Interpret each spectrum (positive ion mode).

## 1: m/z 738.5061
[67.0549, 7] (C5H7+)
[81.0705, 11] (C6H9+)
[93.0703, 4] (C7H9+)
[95.0859, 10] (C7H11+)
[107.0858, 3]
[109.1014, 6] (C8H13+)
[121.1014, 5] (C9H13+)
[123.1170, 4]
[135.1168, 3]
[304.2633, 100] (C20H34NO+)
[306.2789, 80] (C20H36NO+)
[335.2578, 37] (C21H35O3+)
[337.2733, 52] (C21H37O3+)
[597.4874, 44] (C39H65O4+)
-> Level 3: PE 36:5 | C41H72NO8P | [M+H]+. Only the total of carbons and double bonds is known. Eluted at 450 s.

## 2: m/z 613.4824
[67.0549, 10] (C5H7+)
[81.0704, 16] (C6H9+)
[93.0704, 7] (C7H9+)
[95.0859, 20] (C7H11+)
[107.0858, 7] (C8H11+)
[109.1015, 16] (C8H13+)
[119.0858, 6] (C9H11+)
[121.1013, 14] (C9H13+)
[123.1170, 9] (C9H15+)
[133.1015, 8] (C10H13+)
[135.1169, 11] (C10H15+)
[145.1010, 6] (C11H13+)
[147.1168, 9] (C11H15+)
[149.1324, 9] (C11H17+)
[159.1169, 8] (C12H15+)
[161.1326, 9] (C12H17+)
[163.1479, 6] (C12H19+)
[173.1327, 8] (C13H17+)
[187.1478, 6] (C14H19+)
[259.2057, 14] (C18H27O+)
[261.2211, 20] (C18H29O+)
[333.2420, 11] (C21H33O3+)
[335.2580, 27] (C21H35O3+)
[337.2736, 13] (C21H37O3+)
[521.4362, 9] (C36H57O2+)
[539.4491, 5] (C36H59O3+)
[595.4720, 13] (C39H63O4+)
[613.4826, 100] (C39H65O5+ precursor)
-> Likely formula C39H64O5 ([M+H]+, ion C39H65O5+). Class: Glycerolipids. Eluted at 477 s.

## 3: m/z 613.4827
[67.0550, 7] (C5H7+)
[81.0704, 17] (C6H9+)
[93.0702, 6] (C7H9+)
[95.0860, 14] (C7H11+)
[107.0858, 5] (C8H11+)
[109.1017, 15] (C8H13+)
[119.0857, 6] (C9H11+)
[121.1015, 11] (C9H13+)
[123.1170, 11] (C9H15+)
[133.1013, 7] (C10H13+)
[135.1168, 10] (C10H15+)
[145.1013, 6] (C11H13+)
[147.1169, 7] (C11H15+)
[149.1320, 9] (C11H17+)
[159.1168, 8] (C12H15+)
[161.1326, 7] (C12H17+)
[163.1481, 5] (C12H19+)
[173.1324, 9] (C13H17+)
[243.2100, 5] (C18H27+)
[259.2063, 11] (C18H27O+)
[261.2208, 14] (C18H29O+)
[333.2436, 12] (C21H33O3+)
[335.2576, 25] (C21H35O3+)
[337.2734, 13] (C21H37O3+)
[521.4402, 8]
[539.4446, 7] (C36H59O3+)
[595.4733, 18] (C39H63O4+)
[613.4829, 100] (C39H65O5+ precursor)
-> Likely formula C39H64O5 ([M+H]+, ion C39H65O5+). Class: Glycerolipids. Eluted at 392 s.

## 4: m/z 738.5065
[67.0550, 7] (C5H7+)
[69.0707, 3]
[79.0550, 3]
[81.0705, 11] (C6H9+)
[83.0861, 3]
[93.0704, 6] (C7H9+)
[95.0860, 10] (C7H11+)
[97.1016, 3]
[107.0859, 5] (C8H11+)
[109.1015, 6] (C8H13+)
[121.1015, 7] (C9H13+)
[135.1169, 5] (C10H15+)
[263.2378, 3]
[304.2634, 100] (C20H34NO+)
[306.2790, 86] (C20H36NO+)
[335.2581, 38] (C21H35O3+)
[337.2735, 51] (C21H37O3+)
[597.4875, 58] (C39H65O4+)
-> phosphatidylethanolamine; PE 36:5; C41H72NO8P; [M+H]+. Eluted at 439 s.

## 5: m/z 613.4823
[67.0549, 10] (C5H7+)
[69.0706, 6] (C5H9+)
[81.0704, 20] (C6H9+)
[93.0703, 8] (C7H9+)
[95.0859, 20] (C7H11+)
[107.0859, 9] (C8H11+)
[109.1014, 18] (C8H13+)
[119.0859, 7] (C9H11+)
[121.1013, 13] (C9H13+)
[123.1170, 9] (C9H15+)
[133.1012, 10] (C10H13+)
[135.1169, 13] (C10H15+)
[145.1011, 6] (C11H13+)
[147.1167, 11] (C11H15+)
[149.1326, 9] (C11H17+)
[159.1165, 7] (C12H15+)
[161.1325, 11] (C12H17+)
[173.1322, 9] (C13H17+)
[187.1480, 6] (C14H19+)
[241.1966, 6]
[259.2055, 13] (C18H27O+)
[261.2210, 17] (C18H29O+)
[333.2422, 9] (C21H33O3+)
[335.2579, 29] (C21H35O3+)
[337.2732, 16] (C21H37O3+)
[521.4368, 9] (C36H57O2+)
[595.4708, 13] (C39H63O4+)
[613.4825, 100] (C39H65O5+ precursor)
-> Likely formula C39H64O5 ([M+H]+, ion C39H65O5+). Class: Glycerolipids. Eluted at 475 s.

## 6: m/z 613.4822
[67.0549, 10] (C5H7+)
[81.0705, 15] (C6H9+)
[83.0861, 5] (C6H11+)
[93.0704, 6] (C7H9+)
[95.0860, 19] (C7H11+)
[107.0857, 6] (C8H11+)
[109.1014, 17] (C8H13+)
[119.0858, 6] (C9H11+)
[121.1013, 12] (C9H13+)
[123.1170, 9] (C9H15+)
[133.1013, 8] (C10H13+)
[135.1169, 11] (C10H15+)
[145.1012, 8] (C11H13+)
[147.1166, 9] (C11H15+)
[149.1325, 8] (C11H17+)
[159.1169, 8] (C12H15+)
[161.1324, 8] (C12H17+)
[163.1485, 5] (C12H19+)
[173.1323, 8] (C13H17+)
[259.2057, 13] (C18H27O+)
[261.2212, 19] (C18H29O+)
[333.2422, 8] (C21H33O3+)
[335.2579, 27] (C21H35O3+)
[337.2742, 17] (C21H37O3+)
[521.4350, 8] (C36H57O2+)
[539.4456, 5] (C36H59O3+)
[595.4714, 14] (C39H63O4+)
[613.4825, 100] (C39H65O5+ precursor)
-> Likely formula C39H64O5 ([M+H]+, ion C39H65O5+). Class: Glycerolipids. Eluted at 474 s.

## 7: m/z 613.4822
[67.0550, 9] (C5H7+)
[81.0704, 17] (C6H9+)
[93.0703, 7] (C7H9+)
[95.0860, 17] (C7H11+)
[105.0702, 6] (C8H9+)
[107.0860, 7] (C8H11+)
[109.1016, 15] (C8H13+)
[119.0856, 7] (C9H11+)
[121.1013, 10] (C9H13+)
[123.1168, 7] (C9H15+)
[133.1013, 8] (C10H13+)
[135.1169, 11] (C10H15+)
[145.1012, 6] (C11H13+)
[147.1168, 11] (C11H15+)
[149.1322, 7] (C11H17+)
[159.1169, 7] (C12H15+)
[161.1326, 8] (C12H17+)
[163.1482, 6] (C12H19+)
[173.1324, 10] (C13H17+)
[187.1479, 6] (C14H19+)
[259.2056, 10] (C18H27O+)
[261.2213, 17] (C18H29O+)
[333.2422, 9] (C21H33O3+)
[335.2577, 26] (C21H35O3+)
[337.2735, 13] (C21H37O3+)
[521.4354, 9] (C36H57O2+)
[595.4715, 14] (C39H63O4+)
[613.4824, 100] (C39H65O5+ precursor)
-> Likely formula C39H64O5 ([M+H]+, ion C39H65O5+). Class: Glycerolipids. Eluted at 471 s.

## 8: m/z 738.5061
[67.0550, 7] (C5H7+)
[69.0706, 5] (C5H9+)
[79.0548, 4] (C6H7+)
[81.0705, 13] (C6H9+)
[83.0860, 3]
[93.0704, 5] (C7H9+)
[95.0860, 11] (C7H11+)
[107.0861, 3]
[109.1013, 6] (C8H13+)
[121.1013, 5] (C9H13+)
[123.1171, 4]
[133.1012, 3]
[135.1171, 4] (C10H15+)
[304.2634, 100] (C20H34NO+)
[306.2790, 81] (C20H36NO+)
[335.2579, 38] (C21H35O3+)
[337.2735, 48] (C21H37O3+)
[597.4873, 51] (C39H65O4+)
-> Fragments are those of a phosphatidylethanolamine. Mass fits PE 36:5, C41H72NO8P, as [M+H]+. Only the total of carbons and double bonds is known. Eluted at 446 s.

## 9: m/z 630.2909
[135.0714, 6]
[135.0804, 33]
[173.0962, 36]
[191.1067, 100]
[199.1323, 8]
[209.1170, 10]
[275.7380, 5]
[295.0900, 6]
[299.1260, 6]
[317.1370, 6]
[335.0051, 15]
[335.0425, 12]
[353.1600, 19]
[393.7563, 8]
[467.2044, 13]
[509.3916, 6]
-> No annotation. Eluted at 402 s.

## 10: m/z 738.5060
[67.0550, 6] (C5H7+)
[69.0705, 4] (C5H9+)
[79.0549, 3]
[81.0705, 11] (C6H9+)
[83.0862, 4]
[93.0704, 4] (C7H9+)
[95.0859, 10] (C7H11+)
[107.0859, 4] (C8H11+)
[109.1014, 7] (C8H13+)
[121.1016, 6] (C9H13+)
[123.1170, 4] (C9H15+)
[133.1014, 3]
[135.1170, 4] (C10H15+)
[304.2633, 100] (C20H34NO+)
[306.2789, 83] (C20H36NO+)
[307.2624, 7] (C20H35O2+)
[335.2579, 38] (C21H35O3+)
[337.2733, 49] (C21H37O3+)
[474.3766, 3]
[597.4874, 46] (C39H65O4+)
-> Lipid: PE 36:5 (C41H72NO8P, [M+H]+). Eluted at 453 s.

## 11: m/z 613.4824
[67.0550, 10] (C5H7+)
[69.0706, 5] (C5H9+)
[81.0705, 16] (C6H9+)
[83.0862, 6] (C6H11+)
[93.0703, 7] (C7H9+)
[95.0860, 19] (C7H11+)
[107.0860, 7] (C8H11+)
[109.1015, 15] (C8H13+)
[119.0859, 7] (C9H11+)
[121.1014, 12] (C9H13+)
[123.1168, 9] (C9H15+)
[133.1013, 8] (C10H13+)
[135.1168, 11] (C10H15+)
[147.1171, 11] (C11H15+)
[149.1324, 9] (C11H17+)
[159.1168, 9] (C12H15+)
[161.1325, 8] (C12H17+)
[163.1485, 6] (C12H19+)
[173.1325, 9] (C13H17+)
[175.1481, 6] (C13H19+)
[259.2054, 12] (C18H27O+)
[261.2215, 17] (C18H29O+)
[333.2417, 10] (C21H33O3+)
[335.2581, 26] (C21H35O3+)
[337.2739, 14] (C21H37O3+)
[521.4357, 8] (C36H57O2+)
[595.4715, 14] (C39H63O4+)
[613.4825, 100] (C39H65O5+ precursor)
-> Likely formula C39H64O5 ([M+H]+, ion C39H65O5+). Class: Glycerolipids. Eluted at 480 s.

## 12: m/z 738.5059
[67.0550, 7] (C5H7+)
[69.0705, 4]
[81.0705, 10] (C6H9+)
[83.0860, 3]
[93.0704, 5] (C7H9+)
[95.0860, 11] (C7H11+)
[107.0859, 4] (C8H11+)
[109.1015, 6] (C8H13+)
[121.1012, 6] (C9H13+)
[123.1170, 4]
[133.1012, 3]
[135.1167, 3]
[304.2634, 100] (C20H34NO+)
[306.2789, 78] (C20H36NO+)
[307.2624, 4]
[335.2578, 36] (C21H35O3+)
[337.2735, 52] (C21H37O3+)
[597.4878, 44] (C39H65O4+)
-> Fragments are those of a phosphatidylethanolamine. Mass fits PE 36:5, C41H72NO8P, as [M+H]+. Eluted at 452 s.

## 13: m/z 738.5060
[67.0549, 8] (C5H7+)
[81.0704, 10] (C6H9+)
[83.0860, 3]
[93.0705, 5] (C7H9+)
[95.0859, 11] (C7H11+)
[107.0858, 4]
[109.1016, 6] (C8H13+)
[121.1013, 6] (C9H13+)
[123.1170, 4]
[133.1014, 3]
[135.1171, 4] (C10H15+)
[304.2634, 100] (C20H34NO+)
[306.2789, 80] (C20H36NO+)
[335.2578, 34] (C21H35O3+)
[337.2734, 50] (C21H37O3+)
[597.4876, 44] (C39H65O4+)
-> phosphatidylethanolamine; PE 36:5; C41H72NO8P; [M+H]+. Eluted at 449 s.

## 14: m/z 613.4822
[67.0550, 9] (C5H7+)
[81.0704, 15] (C6H9+)
[93.0704, 6] (C7H9+)
[95.0860, 17] (C7H11+)
[107.0859, 8] (C8H11+)
[109.1014, 16] (C8H13+)
[119.0858, 5] (C9H11+)
[121.1014, 11] (C9H13+)
[123.1171, 10] (C9H15+)
[131.0856, 4] (C10H11+)
[133.1012, 9] (C10H13+)
[135.1170, 9] (C10H15+)
[145.1012, 7] (C11H13+)
[147.1171, 8] (C11H15+)
[149.1326, 8] (C11H17+)
[159.1169, 7] (C12H15+)
[161.1324, 9] (C12H17+)
[173.1323, 7] (C13H17+)
[187.1478, 5] (C14H19+)
[241.1969, 6]
[259.2057, 13] (C18H27O+)
[261.2212, 17] (C18H29O+)
[333.2426, 10] (C21H33O3+)
[335.2580, 27] (C21H35O3+)
[337.2739, 15] (C21H37O3+)
[521.4354, 7] (C36H57O2+)
[595.4720, 11] (C39H63O4+)
[613.4828, 100] (C39H65O5+ precursor)
-> Likely formula C39H64O5 ([M+H]+, ion C39H65O5+). Class: Glycerolipids. Eluted at 478 s.

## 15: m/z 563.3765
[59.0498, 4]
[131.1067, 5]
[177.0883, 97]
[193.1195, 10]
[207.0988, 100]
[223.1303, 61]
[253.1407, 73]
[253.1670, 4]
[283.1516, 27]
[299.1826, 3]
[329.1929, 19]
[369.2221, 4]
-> No confident match or formula. Eluted at 392 s.

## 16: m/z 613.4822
[67.0549, 12] (C5H7+)
[81.0705, 18] (C6H9+)
[83.0861, 7] (C6H11+)
[95.0860, 22] (C7H11+)
[107.0859, 8] (C8H11+)
[109.1015, 18] (C8H13+)
[119.0858, 7] (C9H11+)
[121.1014, 12] (C9H13+)
[123.1170, 10] (C9H15+)
[133.1013, 9] (C10H13+)
[135.1170, 13] (C10H15+)
[145.1012, 7] (C11H13+)
[147.1167, 10] (C11H15+)
[149.1327, 9] (C11H17+)
[159.1170, 9] (C12H15+)
[161.1323, 9] (C12H17+)
[173.1324, 9] (C13H17+)
[175.1478, 7] (C13H19+)
[187.1482, 6] (C14H19+)
[241.1980, 6]
[259.2055, 15] (C18H27O+)
[261.2213, 19] (C18H29O+)
[333.2425, 9] (C21H33O3+)
[335.2581, 30] (C21H35O3+)
[337.2731, 17] (C21H37O3+)
[521.4364, 10] (C36H57O2+)
[595.4722, 15] (C39H63O4+)
[613.4832, 100] (C39H65O5+ precursor)
-> Likely formula C39H64O5 ([M+H]+, ion C39H65O5+). Class: Glycerolipids. Eluted at 476 s.

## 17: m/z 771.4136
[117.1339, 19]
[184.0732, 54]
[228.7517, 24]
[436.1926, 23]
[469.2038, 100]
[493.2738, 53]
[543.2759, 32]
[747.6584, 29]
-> No confident match or formula. Eluted at 415 s.

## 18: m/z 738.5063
[67.0550, 8] (C5H7+)
[69.0705, 3]
[79.0549, 3]
[81.0705, 11] (C6H9+)
[93.0704, 6] (C7H9+)
[95.0860, 12] (C7H11+)
[107.0860, 5] (C8H11+)
[109.1016, 6] (C8H13+)
[121.1013, 6] (C9H13+)
[123.1173, 5] (C9H15+)
[133.1013, 3]
[135.1172, 4] (C10H15+)
[263.2366, 3]
[304.2634, 100] (C20H34NO+)
[306.2791, 81] (C20H36NO+)
[335.2582, 38] (C21H35O3+)
[337.2734, 50] (C21H37O3+)
[597.4879, 54] (C39H65O4+)
-> Level 3: PE 36:5 | C41H72NO8P | [M+H]+. Eluted at 442 s.

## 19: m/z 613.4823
[67.0549, 11] (C5H7+)
[81.0705, 16] (C6H9+)
[83.0862, 5] (C6H11+)
[93.0703, 7] (C7H9+)
[95.0860, 20] (C7H11+)
[107.0859, 6] (C8H11+)
[109.1015, 16] (C8H13+)
[119.0856, 6] (C9H11+)
[121.1014, 11] (C9H13+)
[123.1170, 11] (C9H15+)
[133.1012, 9] (C10H13+)
[135.1169, 9] (C10H15+)
[137.1325, 5] (C10H17+)
[147.1167, 8] (C11H15+)
[149.1324, 10] (C11H17+)
[159.1167, 9] (C12H15+)
[161.1325, 9] (C12H17+)
[163.1483, 7] (C12H19+)
[173.1324, 9] (C13H17+)
[175.1482, 6] (C13H19+)
[259.2059, 14] (C18H27O+)
[261.2213, 20] (C18H29O+)
[333.2418, 10] (C21H33O3+)
[335.2578, 27] (C21H35O3+)
[337.2734, 15] (C21H37O3+)
[521.4357, 9] (C36H57O2+)
[595.4722, 14] (C39H63O4+)
[613.4828, 100] (C39H65O5+ precursor)
-> Likely formula C39H64O5 ([M+H]+, ion C39H65O5+). Class: Glycerolipids. Eluted at 479 s.

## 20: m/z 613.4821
[67.0549, 9] (C5H7+)
[81.0704, 17] (C6H9+)
[93.0703, 8] (C7H9+)
[95.0860, 19] (C7H11+)
[107.0860, 8] (C8H11+)
[109.1015, 17] (C8H13+)
[119.0856, 5] (C9H11+)
[121.1013, 11] (C9H13+)
[123.1171, 10] (C9H15+)
[133.1011, 8] (C10H13+)
[135.1170, 11] (C10H15+)
[145.1011, 7] (C11H13+)
[147.1166, 10] (C11H15+)
[149.1325, 10] (C11H17+)
[159.1167, 7] (C12H15+)
[161.1323, 9] (C12H17+)
[163.1482, 6] (C12H19+)
[173.1325, 8] (C13H17+)
[175.1481, 5] (C13H19+)
[241.1974, 6]
[259.2056, 12] (C18H27O+)
[261.2213, 19] (C18H29O+)
[333.2429, 9] (C21H33O3+)
[335.2578, 25] (C21H35O3+)
[337.2737, 16] (C21H37O3+)
[521.4362, 10] (C36H57O2+)
[595.4717, 12] (C39H63O4+)
[613.4828, 100] (C39H65O5+ precursor)
-> Likely formula C39H64O5 ([M+H]+, ion C39H65O5+). Class: Glycerolipids. Eluted at 473 s.

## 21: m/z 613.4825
[67.0551, 9] (C5H7+)
[81.0705, 13] (C6H9+)
[83.0860, 5] (C6H11+)
[93.0703, 8] (C7H9+)
[95.0861, 15] (C7H11+)
[107.0859, 8] (C8H11+)
[109.1013, 11] (C8H13+)
[121.1013, 9] (C9H13+)
[123.1169, 9] (C9H15+)
[131.0854, 5] (C10H11+)
[133.1011, 6] (C10H13+)
[135.1173, 8] (C10H15+)
[145.1007, 6] (C11H13+)
[147.1167, 7] (C11H15+)
[149.1325, 6] (C11H17+)
[159.1167, 8] (C12H15+)
[161.1325, 7] (C12H17+)
[173.1323, 7] (C13H17+)
[187.1483, 5] (C14H19+)
[259.2068, 12] (C18H27O+)
[261.2213, 20] (C18H29O+)
[333.2407, 9]
[335.2577, 23] (C21H35O3+)
[337.2740, 13] (C21H37O3+)
[521.4333, 9] (C36H57O2+)
[539.4500, 5]
[595.4737, 13] (C39H63O4+)
[613.4825, 100] (C39H65O5+ precursor)
-> Likely formula C39H64O5 ([M+H]+, ion C39H65O5+). Class: Glycerolipids. Eluted at 391 s.

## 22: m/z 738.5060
[67.0549, 7] (C5H7+)
[69.0706, 3]
[81.0704, 11] (C6H9+)
[93.0704, 4] (C7H9+)
[95.0859, 11] (C7H11+)
[107.0859, 4]
[109.1015, 6] (C8H13+)
[121.1014, 5] (C9H13+)
[123.1170, 3]
[135.1168, 4] (C10H15+)
[304.2634, 100] (C20H34NO+)
[306.2789, 79] (C20H36NO+)
[335.2578, 38] (C21H35O3+)
[337.2734, 46] (C21H37O3+)
[597.4874, 45] (C39H65O4+)
-> Lipid: PE 36:5 (C41H72NO8P, [M+H]+). Eluted at 445 s.

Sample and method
Species: Arctostaphylos uva-ursi
MS platform: Orbitrap Fusion
This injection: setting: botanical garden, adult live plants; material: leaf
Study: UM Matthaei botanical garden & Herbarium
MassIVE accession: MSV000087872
